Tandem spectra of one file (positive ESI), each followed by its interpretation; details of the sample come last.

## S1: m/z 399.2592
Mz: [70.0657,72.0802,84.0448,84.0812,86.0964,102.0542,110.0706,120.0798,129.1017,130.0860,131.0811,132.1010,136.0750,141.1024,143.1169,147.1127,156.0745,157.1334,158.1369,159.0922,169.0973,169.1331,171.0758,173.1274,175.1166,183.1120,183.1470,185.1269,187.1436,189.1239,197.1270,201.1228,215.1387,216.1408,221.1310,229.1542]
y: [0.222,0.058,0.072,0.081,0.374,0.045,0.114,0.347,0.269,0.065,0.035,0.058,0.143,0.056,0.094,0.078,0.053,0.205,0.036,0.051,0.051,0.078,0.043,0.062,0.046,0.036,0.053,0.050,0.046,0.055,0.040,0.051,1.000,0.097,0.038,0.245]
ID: C19H35N4O5+; most likely C19H34N4O5 as [M+H]+. No structure assigned. Likely class: Polypeptides. Elutes at 3.9 min.
Peak formulas, by exact mass: m/z 70.0657 C4H8N+; m/z 72.0802 C4H10N+; m/z 84.0448 C4H6NO+; m/z 84.0812 C5H10N+; m/z 86.0964 C5H12N+; m/z 102.0542 C4H8NO2+; m/z 110.0706 C5H8N3+; m/z 120.0798 C8H10N+; m/z 129.1017 C6H13N2O+; m/z 130.0860 C6H12NO2+; m/z 132.1010 C6H14NO2+; m/z 136.0750 C8H10NO+; m/z 141.1024 C7H13N2O+; m/z 143.1169 C7H15N2O+; m/z 147.1127 C6H15N2O2+; m/z 157.1334 C8H17N2O+; m/z 169.0973 C8H13N2O2+; m/z 169.1331 C9H17N2O+; m/z 171.0758 C7H11N2O3+; m/z 173.1274 C8H17N2O2+; m/z 185.1269 C9H17N2O2+; m/z 187.1436 C9H19N2O2+; m/z 197.1270 C10H17N2O2+; m/z 201.1228 C9H17N2O3+; m/z 215.1387 C10H19N2O3+; m/z 229.1542 C11H21N2O3+
Ranked candidates for C19H34N4O5 [M+H]+: CCC(C)C(NC(=O)C(C)N)C(=O)N1CCCC1C(=O)NC(C(=O)O)C(C)C (in silico) (7%); CC(C)CC(NC(=O)C(C)N)C(=O)N1CCCC1C(=O)NC(C(=O)O)C(C)C (in silico) (6%); CC(C)CC(N)C(=O)NC(C)C(=O)N1CCCC1C(=O)NC(C(=O)O)C(C)C (in silico) (3%); none of these (84%)

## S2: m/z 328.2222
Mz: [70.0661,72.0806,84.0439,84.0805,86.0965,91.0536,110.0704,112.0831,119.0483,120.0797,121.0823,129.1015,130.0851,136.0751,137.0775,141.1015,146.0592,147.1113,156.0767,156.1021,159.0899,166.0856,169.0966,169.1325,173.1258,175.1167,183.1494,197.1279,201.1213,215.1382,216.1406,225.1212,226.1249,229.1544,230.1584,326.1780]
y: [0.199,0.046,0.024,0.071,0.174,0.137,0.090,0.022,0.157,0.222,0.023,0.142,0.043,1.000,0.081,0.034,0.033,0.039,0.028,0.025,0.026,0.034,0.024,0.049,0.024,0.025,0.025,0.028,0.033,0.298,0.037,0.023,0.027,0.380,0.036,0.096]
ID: C16H30N3O4+; most likely C16H29N3O4 as [M+H]+. No structure assigned. Elutes at 3.8 min.
Peak formulas, by exact mass: m/z 72.0806 C4H10N+; m/z 84.0805 C5H10N+; m/z 86.0965 C5H12N+; m/z 91.0536 C7H7+; m/z 110.0704 C5H8N3+; m/z 119.0483 C8H7O+; m/z 120.0797 C8H10N+; m/z 129.1015 C6H13N2O+; m/z 130.0851 C6H12NO2+; m/z 136.0751 C8H10NO+; m/z 169.1325 C9H17N2O+; m/z 215.1382 C10H19N2O3+; m/z 229.1544 C11H21N2O3+

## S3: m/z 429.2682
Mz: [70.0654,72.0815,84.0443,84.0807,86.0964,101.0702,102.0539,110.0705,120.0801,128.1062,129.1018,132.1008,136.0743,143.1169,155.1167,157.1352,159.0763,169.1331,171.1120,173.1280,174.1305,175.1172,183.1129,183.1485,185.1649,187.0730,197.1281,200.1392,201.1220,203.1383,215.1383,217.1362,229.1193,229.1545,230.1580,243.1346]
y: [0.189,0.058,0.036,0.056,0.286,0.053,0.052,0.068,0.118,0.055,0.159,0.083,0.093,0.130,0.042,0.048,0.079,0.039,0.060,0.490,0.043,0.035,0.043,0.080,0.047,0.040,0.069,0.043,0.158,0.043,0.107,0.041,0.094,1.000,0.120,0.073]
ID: C20H37N4O6+; most likely C20H36N4O6 as [M+H]+. No structure assigned. Elutes at 3.9 min.
Peak formulas, by exact mass: m/z 70.0654 C4H8N+; m/z 84.0807 C5H10N+; m/z 86.0964 C5H12N+; m/z 101.0702 C4H9N2O+; m/z 102.0539 C4H8NO2+; m/z 110.0705 C5H8N3+; m/z 120.0801 C8H10N+; m/z 128.1062 C7H14NO+; m/z 129.1018 C6H13N2O+; m/z 132.1008 C6H14NO2+; m/z 136.0743 C8H10NO+; m/z 143.1169 C7H15N2O+; m/z 155.1167 C8H15N2O+; m/z 159.0763 C6H11N2O3+; m/z 171.1120 C8H15N2O2+; m/z 173.1280 C8H17N2O2+; m/z 183.1129 C9H15N2O2+; m/z 183.1485 C10H19N2O+; m/z 185.1649 C10H21N2O+; m/z 197.1281 C10H17N2O2+; m/z 200.1392 C9H18N3O2+; m/z 201.1220 C9H17N2O3+; m/z 203.1383 C9H19N2O3+; m/z 215.1383 C10H19N2O3+; m/z 229.1545 C11H21N2O3+

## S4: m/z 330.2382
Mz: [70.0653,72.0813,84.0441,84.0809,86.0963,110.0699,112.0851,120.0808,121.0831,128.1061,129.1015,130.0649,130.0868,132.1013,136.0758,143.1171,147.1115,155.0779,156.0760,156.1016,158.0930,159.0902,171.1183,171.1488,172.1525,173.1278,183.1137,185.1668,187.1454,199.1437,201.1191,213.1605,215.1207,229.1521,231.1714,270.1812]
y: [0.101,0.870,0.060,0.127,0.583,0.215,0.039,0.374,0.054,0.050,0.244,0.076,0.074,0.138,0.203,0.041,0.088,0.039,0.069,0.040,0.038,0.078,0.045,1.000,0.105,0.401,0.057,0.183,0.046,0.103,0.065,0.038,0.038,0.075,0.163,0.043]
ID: C16H32N3O4+; most likely C16H31N3O4 as [M+H]+. No structure assigned. Elutes at 3.9 min.
Peak formulas, by exact mass: m/z 70.0653 C4H8N+; m/z 72.0813 C4H10N+; m/z 84.0441 C4H6NO+; m/z 84.0809 C5H10N+; m/z 86.0963 C5H12N+; m/z 110.0699 C5H8N3+; m/z 120.0808 C8H10N+; m/z 128.1061 C7H14NO+; m/z 129.1015 C6H13N2O+; m/z 130.0649 C9H8N+; m/z 132.1013 C6H14NO2+; m/z 136.0758 C8H10NO+; m/z 143.1171 C7H15N2O+; m/z 147.1115 C6H15N2O2+; m/z 156.0760 C6H10N3O2+; m/z 159.0902 C10H11N2+; m/z 171.1488 C9H19N2O+; m/z 173.1278 C8H17N2O2+; m/z 199.1437 C10H19N2O2+; m/z 229.1521 C11H21N2O3+; m/z 231.1714 C14H21N3+•
Ranked candidates for C16H31N3O4 [M+H]+: Val-Val-Ile, CCC(C)C(NC(=O)C(NC(=O)C(N)C(C)C)C(C)C)C(=O)O (30%); Val-Val-Leu, CC(C)CC(NC(=O)C(NC(=O)C(N)C(C)C)C(C)C)C(=O)O (9%); none of these (61%)

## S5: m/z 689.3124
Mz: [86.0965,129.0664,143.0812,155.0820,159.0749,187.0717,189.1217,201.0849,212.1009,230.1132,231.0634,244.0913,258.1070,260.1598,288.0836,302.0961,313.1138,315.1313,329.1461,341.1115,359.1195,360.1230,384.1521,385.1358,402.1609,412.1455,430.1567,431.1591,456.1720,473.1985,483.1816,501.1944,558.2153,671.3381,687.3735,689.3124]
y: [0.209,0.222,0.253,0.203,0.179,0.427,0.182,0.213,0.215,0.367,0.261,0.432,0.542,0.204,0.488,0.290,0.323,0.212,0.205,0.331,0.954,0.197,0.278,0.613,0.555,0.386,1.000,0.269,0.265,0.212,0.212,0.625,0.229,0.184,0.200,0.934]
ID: C30H50N4O12P+ fits the precursor and fragments; [M+H]+ of C30H49N4O12P. Structure not assigned. Elutes at 3.7 min.
Peak formulas, by exact mass: m/z 86.0965 C5H12N+; m/z 143.0812 C6H11N2O2+; m/z 155.0820 C5H16O3P+; m/z 159.0749 C6H11N2O3+; m/z 187.0717 C5H16O5P+; m/z 189.1217 C8H17N2O3+; m/z 201.0849 C8H13N2O4+; m/z 212.1009 C9H14N3O3+; m/z 244.0913 C9H14N3O5+; m/z 258.1070 C10H16N3O5+; m/z 260.1598 C11H22N3O4+; m/z 384.1521 C13H27N3O8P+; m/z 430.1567 C14H29N3O10P+; m/z 456.1720 C16H31N3O10P+; m/z 689.3124 C30H50N4O12P+ (precursor)

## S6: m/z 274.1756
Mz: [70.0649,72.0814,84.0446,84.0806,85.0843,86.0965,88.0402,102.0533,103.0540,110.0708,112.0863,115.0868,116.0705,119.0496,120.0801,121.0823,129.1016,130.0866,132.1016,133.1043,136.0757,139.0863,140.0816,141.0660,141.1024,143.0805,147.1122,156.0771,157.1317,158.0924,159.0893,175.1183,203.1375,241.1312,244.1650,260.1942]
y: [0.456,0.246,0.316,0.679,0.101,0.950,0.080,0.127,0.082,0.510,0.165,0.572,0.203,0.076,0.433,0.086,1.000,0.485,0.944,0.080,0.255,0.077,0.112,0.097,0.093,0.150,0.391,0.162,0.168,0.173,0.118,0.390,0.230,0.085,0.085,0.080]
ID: C12H24N3O4+; most likely C12H23N3O4 as [M+H]+. No structure assigned. Elutes at 3.3 min.
Peak formulas, by exact mass: m/z 70.0649 C4H8N+; m/z 72.0814 C4H10N+; m/z 84.0446 C4H6NO+; m/z 84.0806 C5H10N+; m/z 86.0965 C5H12N+; m/z 103.0540 C8H7+; m/z 110.0708 C5H8N3+; m/z 112.0863 C5H10N3+; m/z 115.0868 C5H11N2O+; m/z 116.0705 C5H10NO2+; m/z 120.0801 C8H10N+; m/z 129.1016 C6H13N2O+; m/z 130.0866 C6H12NO2+; m/z 132.1016 C6H14NO2+; m/z 136.0757 C8H10NO+; m/z 139.0863 C7H11N2O+; m/z 140.0816 C6H10N3O+; m/z 141.0660 C6H9N2O2+; m/z 141.1024 C7H13N2O+; m/z 143.0805 C6H11N2O2+; m/z 147.1122 C6H15N2O2+; m/z 158.0924 C6H12N3O2+; m/z 203.1375 C9H19N2O3+; m/z 244.1650 C11H22N3O3+

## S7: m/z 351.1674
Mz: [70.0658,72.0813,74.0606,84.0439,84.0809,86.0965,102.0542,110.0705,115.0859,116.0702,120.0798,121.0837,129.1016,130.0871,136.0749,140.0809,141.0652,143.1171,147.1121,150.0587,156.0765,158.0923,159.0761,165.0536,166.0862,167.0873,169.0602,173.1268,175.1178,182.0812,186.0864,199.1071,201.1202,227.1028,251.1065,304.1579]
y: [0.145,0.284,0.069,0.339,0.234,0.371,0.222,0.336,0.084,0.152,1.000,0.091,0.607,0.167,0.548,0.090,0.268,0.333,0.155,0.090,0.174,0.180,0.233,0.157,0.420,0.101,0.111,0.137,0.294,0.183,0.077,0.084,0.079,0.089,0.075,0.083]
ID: C16H23N4O5+; most likely C16H22N4O5 as [M+H]+. No structure assigned. Elutes at 3.5 min.
Peak formulas, by exact mass: m/z 70.0658 C4H8N+; m/z 72.0813 C4H10N+; m/z 74.0606 C3H8NO+; m/z 84.0439 C4H6NO+; m/z 84.0809 C5H10N+; m/z 86.0965 C5H12N+; m/z 102.0542 C4H8NO2+; m/z 110.0705 C5H8N3+; m/z 115.0859 C5H11N2O+; m/z 116.0702 C5H10NO2+; m/z 120.0798 C8H10N+; m/z 129.1016 C6H13N2O+; m/z 136.0749 C8H10NO+; m/z 140.0809 C6H10N3O+; m/z 141.0652 C6H9N2O2+; m/z 143.1171 C7H15N2O+; m/z 147.1121 C6H15N2O2+; m/z 156.0765 C6H10N3O2+; m/z 158.0923 C6H12N3O2+; m/z 159.0761 C6H11N2O3+; m/z 165.0536 C9H9O3+; m/z 166.0862 C9H12NO2+; m/z 169.0602 C7H9N2O3+; m/z 173.1268 C8H17N2O2+; m/z 175.1178 C6H15N4O2+; m/z 182.0812 C9H12NO3+; m/z 186.0864 C7H12N3O3+; m/z 199.1071 C9H15N2O3+; m/z 227.1028 C10H15N2O4+
Ranked candidates for C16H22N4O5 [M+H]+: Asn-Ala-Phe, CC(NC(=O)C(N)CC(N)=O)C(=O)NC(Cc1ccccc1)C(=O)O (16%); Ala-Asn-Phe, CC(N)C(=O)NC(CC(N)=O)C(=O)NC(Cc1ccccc1)C(=O)O (3%); none of these (81%)

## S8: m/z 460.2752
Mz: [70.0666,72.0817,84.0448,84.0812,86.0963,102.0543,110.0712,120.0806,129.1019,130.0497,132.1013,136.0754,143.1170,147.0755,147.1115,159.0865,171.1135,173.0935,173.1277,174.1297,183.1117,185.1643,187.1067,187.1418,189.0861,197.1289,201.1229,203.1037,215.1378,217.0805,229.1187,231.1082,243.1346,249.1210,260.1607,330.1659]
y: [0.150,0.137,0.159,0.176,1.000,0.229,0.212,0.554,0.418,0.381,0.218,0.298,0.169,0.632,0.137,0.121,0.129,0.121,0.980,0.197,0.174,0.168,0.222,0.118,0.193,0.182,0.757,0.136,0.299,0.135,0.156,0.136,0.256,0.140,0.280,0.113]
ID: C20H38N5O7+; most likely C20H37N5O7 as [M+H]+. No structure assigned. Elutes at 3.8 min.
Peak formulas, by exact mass: m/z 84.0448 C4H6NO+; m/z 84.0812 C5H10N+; m/z 86.0963 C5H12N+; m/z 102.0543 C4H8NO2+; m/z 110.0712 C5H8N3+; m/z 120.0806 C8H10N+; m/z 129.1019 C6H13N2O+; m/z 130.0497 C5H8NO3+; m/z 132.1013 C6H14NO2+; m/z 136.0754 C8H10NO+; m/z 143.1170 C7H15N2O+; m/z 147.0755 C5H11N2O3+; m/z 147.1115 C6H15N2O2+; m/z 159.0865 C5H11N4O2+; m/z 173.0935 C10H11N3+•; m/z 173.1277 C8H17N2O2+; m/z 183.1117 C9H15N2O2+; m/z 185.1643 C10H21N2O+; m/z 187.1067 C8H15N2O3+; m/z 189.0861 C7H13N2O4+; m/z 201.1229 C9H17N2O3+; m/z 203.1037 C11H13N3O+•; m/z 215.1378 C10H19N2O3+; m/z 217.0805 C8H13N2O5+; m/z 229.1187 C10H17N2O4+; m/z 231.1082 C8H15N4O4+; m/z 243.1346 C14H17N3O+•

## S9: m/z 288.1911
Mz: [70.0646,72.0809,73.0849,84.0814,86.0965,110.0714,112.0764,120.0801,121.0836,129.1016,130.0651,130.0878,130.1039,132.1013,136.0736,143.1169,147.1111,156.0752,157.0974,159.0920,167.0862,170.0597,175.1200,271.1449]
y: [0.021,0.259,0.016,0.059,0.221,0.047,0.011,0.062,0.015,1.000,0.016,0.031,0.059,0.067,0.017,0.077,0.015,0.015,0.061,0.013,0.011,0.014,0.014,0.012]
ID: Level 3: related to the [M+H]+ ion of ValylIsoleucine, CCC(C)C(NC(=O)C(N)C(C)C)C(=O)O, with +C2H3NO (+57.0215 Da). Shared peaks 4, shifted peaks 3. Formula C13H25N3O4, [M+H]+. The formula is firmer than the structure. Elutes at 3.7 min.
Peak formulas, by exact mass: m/z 70.0646 C4H8N+; m/z 72.0809 C4H10N+; m/z 84.0814 C5H10N+; m/z 86.0965 C5H12N+; m/z 129.1016 C6H13N2O+; m/z 132.1013 C6H14NO2+; m/z 143.1169 C7H15N2O+

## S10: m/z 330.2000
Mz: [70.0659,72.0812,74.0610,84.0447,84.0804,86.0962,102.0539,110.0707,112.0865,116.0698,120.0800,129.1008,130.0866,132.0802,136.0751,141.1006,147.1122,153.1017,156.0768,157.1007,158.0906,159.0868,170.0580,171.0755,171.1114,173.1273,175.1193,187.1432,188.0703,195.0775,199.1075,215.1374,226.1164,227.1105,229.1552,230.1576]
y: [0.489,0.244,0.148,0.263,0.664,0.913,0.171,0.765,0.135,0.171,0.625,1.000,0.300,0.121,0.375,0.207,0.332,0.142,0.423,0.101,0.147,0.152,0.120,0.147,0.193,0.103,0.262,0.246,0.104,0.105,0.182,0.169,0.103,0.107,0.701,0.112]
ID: C15H28N3O5+; most likely C15H27N3O5 as [M+H]+. No structure assigned. Elutes at 3.6 min.
Peak formulas, by exact mass: m/z 72.0812 C4H10N+; m/z 84.0447 C4H6NO+; m/z 84.0804 C5H10N+; m/z 86.0962 C5H12N+; m/z 102.0539 C4H8NO2+; m/z 110.0707 C5H8N3+; m/z 112.0865 C5H10N3+; m/z 116.0698 C5H10NO2+; m/z 120.0800 C8H10N+; m/z 129.1008 C6H13N2O+; m/z 130.0866 C6H12NO2+; m/z 132.0802 C9H10N+; m/z 136.0751 C8H10NO+; m/z 141.1006 C7H13N2O+; m/z 147.1122 C6H15N2O2+; m/z 153.1017 C8H13N2O+; m/z 156.0768 C6H10N3O2+; m/z 157.1007 C12H13+; m/z 171.0755 C7H11N2O3+; m/z 171.1114 C8H15N2O2+; m/z 173.1273 C8H17N2O2+; m/z 187.1432 C9H19N2O2+; m/z 199.1075 C9H15N2O3+; m/z 215.1374 C10H19N2O3+; m/z 226.1164 C10H16N3O3+; m/z 229.1552 C14H19N3+•
Ranked candidates for C15H27N3O5 [M+H]+: Thr-Pro-Ile, CCC(C)C(NC(=O)C1CCCN1C(=O)C(N)C(C)O)C(=O)O (14%); Thr-Pro-Leu, CC(C)CC(NC(=O)C1CCCN1C(=O)C(N)C(C)O)C(=O)O (7%); none of these (79%)

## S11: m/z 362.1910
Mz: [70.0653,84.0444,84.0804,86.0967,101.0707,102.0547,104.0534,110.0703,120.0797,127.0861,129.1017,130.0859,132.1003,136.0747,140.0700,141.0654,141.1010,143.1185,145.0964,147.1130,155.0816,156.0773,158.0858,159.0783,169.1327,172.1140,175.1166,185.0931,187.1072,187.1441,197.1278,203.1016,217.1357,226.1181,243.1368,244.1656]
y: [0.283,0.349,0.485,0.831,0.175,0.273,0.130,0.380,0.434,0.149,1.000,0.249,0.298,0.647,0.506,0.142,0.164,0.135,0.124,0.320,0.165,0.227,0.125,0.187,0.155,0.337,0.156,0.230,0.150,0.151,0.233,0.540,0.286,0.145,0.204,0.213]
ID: C15H28N3O7+; most likely C15H27N3O7 as [M+H]+. No structure assigned. Elutes at 3.5 min.
Peak formulas, by exact mass: m/z 70.0653 C4H8N+; m/z 84.0444 C4H6NO+; m/z 84.0804 C5H10N+; m/z 86.0967 C5H12N+; m/z 101.0707 C4H9N2O+; m/z 102.0547 C4H8NO2+; m/z 110.0703 C5H8N3+; m/z 120.0797 C8H10N+; m/z 127.0861 C6H11N2O+; m/z 129.1017 C6H13N2O+; m/z 130.0859 C6H12NO2+; m/z 132.1003 C6H14NO2+; m/z 136.0747 C8H10NO+; m/z 140.0700 C7H10NO2+; m/z 141.0654 C6H9N2O2+; m/z 141.1010 C7H13N2O+; m/z 145.0964 C6H13N2O2+; m/z 147.1130 C6H15N2O2+; m/z 155.0816 C7H11N2O2+; m/z 159.0783 C9H9N3+•; m/z 169.1327 C9H17N2O+; m/z 185.0931 C11H11N3+•; m/z 187.1072 C8H15N2O3+; m/z 187.1441 C9H19N2O2+; m/z 197.1278 C10H17N2O2+; m/z 203.1016 C8H15N2O4+; m/z 226.1181 C10H16N3O3+; m/z 243.1368 C14H17N3O+•

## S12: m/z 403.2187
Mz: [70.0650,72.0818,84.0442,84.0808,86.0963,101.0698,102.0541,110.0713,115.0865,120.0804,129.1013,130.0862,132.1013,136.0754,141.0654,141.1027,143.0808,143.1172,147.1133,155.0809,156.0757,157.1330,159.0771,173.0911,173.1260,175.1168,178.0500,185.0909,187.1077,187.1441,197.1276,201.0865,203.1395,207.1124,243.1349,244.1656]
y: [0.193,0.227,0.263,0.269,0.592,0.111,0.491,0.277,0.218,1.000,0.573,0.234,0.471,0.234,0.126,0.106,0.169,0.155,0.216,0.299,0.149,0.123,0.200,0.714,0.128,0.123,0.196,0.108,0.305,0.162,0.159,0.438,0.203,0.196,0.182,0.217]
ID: C17H31N4O7+; most likely C17H30N4O7 as [M+H]+. No structure assigned. Elutes at 3.5 min.
Peak formulas, by exact mass: m/z 70.0650 C4H8N+; m/z 84.0442 C4H6NO+; m/z 84.0808 C5H10N+; m/z 86.0963 C5H12N+; m/z 101.0698 C4H9N2O+; m/z 102.0541 C4H8NO2+; m/z 110.0713 C5H8N3+; m/z 115.0865 C5H11N2O+; m/z 120.0804 C8H10N+; m/z 129.1013 C6H13N2O+; m/z 130.0862 C6H12NO2+; m/z 132.1013 C6H14NO2+; m/z 136.0754 C8H10NO+; m/z 141.0654 C6H9N2O2+; m/z 143.0808 C6H11N2O2+; m/z 143.1172 C7H15N2O+; m/z 155.0809 C7H11N2O2+; m/z 156.0757 C6H10N3O2+; m/z 157.1330 C8H17N2O+; m/z 173.0911 C7H13N2O3+; m/z 178.0500 C9H8NO3+; m/z 185.0909 C8H13N2O3+; m/z 187.1077 C8H15N2O3+; m/z 187.1441 C9H19N2O2+; m/z 197.1276 C10H17N2O2+; m/z 201.0865 C8H13N2O4+; m/z 203.1395 C12H17N3+•; m/z 207.1124 C11H15N2O2+; m/z 243.1349 C14H17N3O+•

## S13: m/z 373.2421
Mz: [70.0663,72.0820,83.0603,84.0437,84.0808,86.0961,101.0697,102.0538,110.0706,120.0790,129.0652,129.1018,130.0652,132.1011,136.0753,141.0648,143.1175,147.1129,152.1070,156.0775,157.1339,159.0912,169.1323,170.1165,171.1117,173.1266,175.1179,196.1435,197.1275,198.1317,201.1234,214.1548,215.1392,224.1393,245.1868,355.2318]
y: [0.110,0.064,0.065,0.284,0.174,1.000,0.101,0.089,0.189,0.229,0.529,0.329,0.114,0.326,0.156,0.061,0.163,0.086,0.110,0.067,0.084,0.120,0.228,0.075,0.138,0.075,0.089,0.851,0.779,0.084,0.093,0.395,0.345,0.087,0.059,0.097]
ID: C17H33N4O5+; most likely C17H32N4O5 as [M+H]+. No structure assigned. Elutes at 3.9 min.
Peak formulas, by exact mass: m/z 83.0603 C4H7N2+; m/z 84.0437 C4H6NO+; m/z 84.0808 C5H10N+; m/z 86.0961 C5H12N+; m/z 101.0697 C4H9N2O+; m/z 102.0538 C4H8NO2+; m/z 110.0706 C5H8N3+; m/z 129.0652 C5H9N2O2+; m/z 129.1018 C6H13N2O+; m/z 130.0652 C9H8N+; m/z 132.1011 C6H14NO2+; m/z 136.0753 C8H10NO+; m/z 141.0648 C6H9N2O2+; m/z 143.1175 C7H15N2O+; m/z 147.1129 C6H15N2O2+; m/z 152.1070 C9H14NO+; m/z 157.1339 C8H17N2O+; m/z 159.0912 C10H11N2+; m/z 169.1323 C9H17N2O+; m/z 170.1165 C9H16NO2+; m/z 171.1117 C8H15N2O2+; m/z 173.1266 C8H17N2O2+; m/z 175.1179 C6H15N4O2+; m/z 196.1435 C10H18N3O+; m/z 197.1275 C10H17N2O2+; m/z 201.1234 C9H17N2O3+; m/z 214.1548 C10H20N3O2+; m/z 215.1392 C10H19N2O3+; m/z 224.1393 C11H18N3O2+; m/z 355.2318 C17H31N4O4+

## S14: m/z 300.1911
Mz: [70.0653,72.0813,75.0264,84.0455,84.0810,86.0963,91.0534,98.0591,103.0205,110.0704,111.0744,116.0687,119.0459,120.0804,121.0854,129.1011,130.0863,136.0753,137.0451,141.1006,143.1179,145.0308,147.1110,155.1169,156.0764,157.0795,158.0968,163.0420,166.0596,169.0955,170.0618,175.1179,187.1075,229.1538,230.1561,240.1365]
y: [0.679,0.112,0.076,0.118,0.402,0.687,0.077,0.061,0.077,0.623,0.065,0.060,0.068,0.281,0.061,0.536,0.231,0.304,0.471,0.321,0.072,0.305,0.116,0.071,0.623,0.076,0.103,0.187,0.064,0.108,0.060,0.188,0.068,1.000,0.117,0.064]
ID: C14H26N3O4+; most likely C14H25N3O4 as [M+H]+. No structure assigned. Elutes at 3.5 min.
Peak formulas, by exact mass: m/z 70.0653 C4H8N+; m/z 72.0813 C4H10N+; m/z 84.0810 C5H10N+; m/z 86.0963 C5H12N+; m/z 91.0534 C7H7+; m/z 98.0591 C5H8NO+; m/z 110.0704 C5H8N3+; m/z 120.0804 C8H10N+; m/z 129.1011 C6H13N2O+; m/z 130.0863 C6H12NO2+; m/z 136.0753 C8H10NO+; m/z 141.1006 C7H13N2O+; m/z 143.1179 C7H15N2O+; m/z 155.1169 C8H15N2O+; m/z 156.0764 C6H10N3O2+; m/z 169.0955 C8H13N2O2+; m/z 187.1075 C8H15N2O3+; m/z 229.1538 C11H21N2O3+
Ranked candidates for C14H25N3O4 [M+H]+: Ala-Pro-Ile, CCC(C)C(NC(=O)C1CCCN1C(=O)C(C)N)C(=O)O (14%); Ala-Pro-Leu, CC(C)CC(NC(=O)C1CCCN1C(=O)C(C)N)C(=O)O (5%); none of these (81%)

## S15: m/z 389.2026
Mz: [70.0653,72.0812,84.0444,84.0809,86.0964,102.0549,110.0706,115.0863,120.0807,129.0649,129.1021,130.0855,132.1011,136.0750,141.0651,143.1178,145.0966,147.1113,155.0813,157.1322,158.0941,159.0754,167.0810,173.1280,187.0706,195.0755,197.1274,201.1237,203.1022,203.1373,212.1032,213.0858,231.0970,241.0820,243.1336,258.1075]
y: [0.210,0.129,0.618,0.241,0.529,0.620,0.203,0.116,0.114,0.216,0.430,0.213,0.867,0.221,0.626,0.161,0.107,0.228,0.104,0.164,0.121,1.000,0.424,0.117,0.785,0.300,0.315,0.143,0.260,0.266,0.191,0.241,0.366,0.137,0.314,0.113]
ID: C16H29N4O7+; most likely C16H28N4O7 as [M+H]+. No structure assigned. Elutes at 3.4 min.
Peak formulas, by exact mass: m/z 70.0653 C4H8N+; m/z 72.0812 C4H10N+; m/z 84.0444 C4H6NO+; m/z 84.0809 C5H10N+; m/z 86.0964 C5H12N+; m/z 102.0549 C4H8NO2+; m/z 110.0706 C5H8N3+; m/z 115.0863 C5H11N2O+; m/z 120.0807 C8H10N+; m/z 129.0649 C5H9N2O2+; m/z 129.1021 C6H13N2O+; m/z 130.0855 C6H12NO2+; m/z 132.1011 C6H14NO2+; m/z 136.0750 C8H10NO+; m/z 141.0651 C6H9N2O2+; m/z 143.1178 C7H15N2O+; m/z 145.0966 C6H13N2O2+; m/z 147.1113 C6H15N2O2+; m/z 155.0813 C7H11N2O2+; m/z 157.1322 C8H17N2O+; m/z 159.0754 C6H11N2O3+; m/z 167.0810 C8H11N2O2+; m/z 173.1280 C8H17N2O2+; m/z 187.0706 C7H11N2O4+; m/z 195.0755 C9H11N2O3+; m/z 197.1274 C10H17N2O2+; m/z 201.1237 C9H17N2O3+; m/z 203.1022 C8H15N2O4+; m/z 203.1373 C9H19N2O3+; m/z 213.0858 C9H13N2O4+; m/z 231.0970 C9H15N2O5+; m/z 241.0820 C10H13N2O5+; m/z 243.1336 C11H19N2O4+; m/z 258.1075 C10H16N3O5+

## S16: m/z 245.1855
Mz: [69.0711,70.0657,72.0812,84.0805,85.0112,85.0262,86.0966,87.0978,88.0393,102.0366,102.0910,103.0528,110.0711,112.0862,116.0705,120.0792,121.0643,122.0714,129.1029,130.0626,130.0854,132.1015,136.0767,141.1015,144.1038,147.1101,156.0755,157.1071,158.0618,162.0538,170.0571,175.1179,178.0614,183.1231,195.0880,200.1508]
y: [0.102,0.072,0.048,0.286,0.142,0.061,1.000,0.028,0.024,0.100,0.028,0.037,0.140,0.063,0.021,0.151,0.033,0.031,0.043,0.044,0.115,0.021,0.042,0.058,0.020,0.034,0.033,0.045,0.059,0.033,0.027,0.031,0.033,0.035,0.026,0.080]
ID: C12H25N2O3+; most likely C12H24N2O3 as [M+H]+. No structure assigned. Likely class: Carboxylic acids and derivatives. Elutes at 3.6 min.
Peak formulas, by exact mass: m/z 70.0657 C4H8N+; m/z 72.0812 C4H10N+; m/z 84.0805 C5H10N+; m/z 86.0966 C5H12N+; m/z 130.0854 C6H12NO2+; m/z 141.1015 C7H13N2O+
Ranked candidates for C12H24N2O3 [M+H]+: H-Leu-Ile-OH, CCC(C)C(NC(=O)C(N)CC(C)C)C(=O)O (6%); Isoleucylisoleucine, CCC(C)C(N)C(=O)NC(C(=O)O)C(C)CC (5%); Leucylleucine, CC(C)CC(N)C(=O)NC(CC(C)C)C(=O)O (3%); none of these (86%)

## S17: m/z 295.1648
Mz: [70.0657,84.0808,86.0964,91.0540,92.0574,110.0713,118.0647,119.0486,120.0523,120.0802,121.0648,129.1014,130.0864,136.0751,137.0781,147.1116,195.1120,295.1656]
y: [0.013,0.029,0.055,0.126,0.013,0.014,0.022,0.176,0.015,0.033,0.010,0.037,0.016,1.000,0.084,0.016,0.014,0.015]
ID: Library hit: H-Tyr-Leu-OH; C15H22N2O4; [M+H]+; CC(C)CC(NC(=O)C(N)Cc1ccc(O)cc1)C(=O)O. Alternative with the same formula: H-Tyr-Ile-OH (CCC(C)C(NC(=O)C(N)Cc1ccc(O)cc1)C(=O)O). Elutes at 3.6 min.
Peak formulas, by exact mass: m/z 86.0964 C5H12N+; m/z 91.0540 C7H7+; m/z 119.0486 C8H7O+; m/z 121.0648 C8H9O+; m/z 130.0864 C6H12NO2+; m/z 136.0751 C8H10NO+; m/z 295.1656 C15H23N2O4+ (precursor)

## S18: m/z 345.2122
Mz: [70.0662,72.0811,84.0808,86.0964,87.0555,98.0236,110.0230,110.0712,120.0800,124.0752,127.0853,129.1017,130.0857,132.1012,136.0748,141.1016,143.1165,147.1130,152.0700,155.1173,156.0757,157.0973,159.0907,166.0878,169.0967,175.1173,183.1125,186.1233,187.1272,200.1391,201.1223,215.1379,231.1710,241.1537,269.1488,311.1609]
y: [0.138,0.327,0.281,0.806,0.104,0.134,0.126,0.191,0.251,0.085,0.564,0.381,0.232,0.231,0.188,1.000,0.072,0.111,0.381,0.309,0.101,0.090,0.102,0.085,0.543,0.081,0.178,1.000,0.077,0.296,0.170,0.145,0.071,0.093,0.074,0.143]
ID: C15H29N4O5+; most likely C15H28N4O5 as [M+H]+. No structure assigned. Elutes at 3.7 min.
Peak formulas, by exact mass: m/z 72.0811 C4H10N+; m/z 84.0808 C5H10N+; m/z 86.0964 C5H12N+; m/z 87.0555 C3H7N2O+; m/z 98.0236 C4H4NO2+; m/z 110.0230 C5H4NO2+; m/z 110.0712 C5H8N3+; m/z 120.0800 C8H10N+; m/z 124.0752 C7H10NO+; m/z 127.0853 C6H11N2O+; m/z 129.1017 C6H13N2O+; m/z 130.0857 C6H12NO2+; m/z 132.1012 C6H14NO2+; m/z 136.0748 C8H10NO+; m/z 141.1016 C7H13N2O+; m/z 143.1165 C7H15N2O+; m/z 147.1130 C6H15N2O2+; m/z 152.0700 C8H10NO2+; m/z 155.1173 C8H15N2O+; m/z 156.0757 C6H10N3O2+; m/z 157.0973 C7H13N2O2+; m/z 159.0907 C10H11N2+; m/z 169.0967 C8H13N2O2+; m/z 175.1173 C6H15N4O2+; m/z 183.1125 C9H15N2O2+; m/z 186.1233 C8H16N3O2+; m/z 200.1391 C9H18N3O2+; m/z 201.1223 C9H17N2O3+; m/z 215.1379 C10H19N2O3+; m/z 241.1537 C12H21N2O3+; m/z 269.1488 C13H21N2O4+
Ranked candidates for C15H28N4O5 [M+H]+: Asn-Val-Leu, CC(C)CC(NC(=O)C(NC(=O)C(N)CC(N)=O)C(C)C)C(=O)O (19%); Asn-Val-Ile, CCC(C)C(NC(=O)C(NC(=O)C(N)CC(N)=O)C(C)C)C(=O)O (5%); none of these (76%)

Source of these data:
Species: Rattus norvegicus
Instrument: impact
Sample: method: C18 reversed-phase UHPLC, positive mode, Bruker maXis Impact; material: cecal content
Tags: GNPS, Metabolomics
Repository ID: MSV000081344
